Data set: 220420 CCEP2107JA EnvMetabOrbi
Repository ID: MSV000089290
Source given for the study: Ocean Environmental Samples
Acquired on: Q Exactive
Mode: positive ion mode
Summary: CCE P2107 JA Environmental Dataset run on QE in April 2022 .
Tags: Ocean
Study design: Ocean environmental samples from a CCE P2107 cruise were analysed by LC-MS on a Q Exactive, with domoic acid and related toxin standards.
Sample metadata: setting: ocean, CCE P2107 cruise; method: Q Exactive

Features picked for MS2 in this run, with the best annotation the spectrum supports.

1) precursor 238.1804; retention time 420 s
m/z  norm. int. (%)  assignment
88.0759  24  C4H10NO+
91.0543  4
93.0700  18  C7H9+
105.0700  6  C8H9+
109.0650  5  C7H9O+
133.1013  55
147.1170  14  C11H15+
151.1120  100  C10H15O+
175.1119  5  C12H15O+
193.1225  10  C12H17O2+
210.1856  3
220.1699  39  C14H22NO+
238.1804  54  C14H24NO2+ (precursor)
Identity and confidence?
C14H24NO2+; most likely C14H23NO2 as [M+H]+. No structure assigned. Confidence 0.86.

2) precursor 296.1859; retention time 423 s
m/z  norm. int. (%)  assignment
98.0965  7  C6H12N+
100.1121  9  C6H14N+
111.0806  27  C7H11O+
169.0861  7  C9H13O3+
178.0688  6
219.1382  4  C14H19O2+
233.1538  6  C15H21O2+
236.1647  100  C14H22NO2+
261.1483  12  C16H21O3+
268.0969  18
278.1757  6  C16H24NO3+
279.1227  5
279.1587  17  C16H23O4+
296.1855  56  C16H26NO4+ (precursor)
Best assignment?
Ion formula C16H26NO4+; adduct and structure open. Confidence 1.00.

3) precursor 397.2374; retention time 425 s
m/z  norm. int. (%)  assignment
119.0857  9  C9H11+
131.0856  7
133.1013  6
145.1013  9
151.0756  13  C9H11O2+
159.0806  9  C11H11O+
161.0963  6  C11H13O+
165.0912  7  C10H13O2+
171.1170  16  C13H15+
177.0911  6  C11H13O2+
189.1275  6  C13H17O+
199.1119  10  C14H15O+
217.1223  7  C14H17O2+
397.2383  100  C25H33O4+ (precursor)
Best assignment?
Ion formula C25H33O4+; adduct and structure open. Class: Prenol lipids. Confidence 1.00.

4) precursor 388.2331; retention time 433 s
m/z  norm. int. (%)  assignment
83.0493  42  C5H7O+
86.0966  100
111.0442  45  C6H7O2+
131.0856  41
133.1013  63
135.0805  47  C9H11O+
149.0962  49
151.1119  93  C10H15O+
161.0960  39  C11H13O+
179.1067  73  C11H15O2+
191.1067  41  C12H15O2+
193.1223  66  C12H17O2+
303.1592  58  C18H23O4+
321.1698  69  C18H25O5+
What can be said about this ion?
Ion formula C19H34NO7+; adduct and structure open. Confidence 1.00.

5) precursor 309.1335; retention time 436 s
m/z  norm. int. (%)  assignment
133.1013  50
155.1067  64  C9H15O2+
189.0912  41  C12H13O2+
197.0809  53  C10H13O4+
199.0753  40  C13H11O2+
203.1067  40  C13H15O2+
217.0862  53  C13H13O3+
231.1019  100  C14H15O3+
231.1378  46  C15H19O2+
259.0966  47  C15H15O4+
263.1282  51  C15H19O4+
277.1438  47
291.1228  69  C16H19O5+
291.1591  52
Which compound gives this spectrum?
C16H21O6+; most likely C16H20O6 as [M+H]+. No structure assigned. Confidence 0.87.
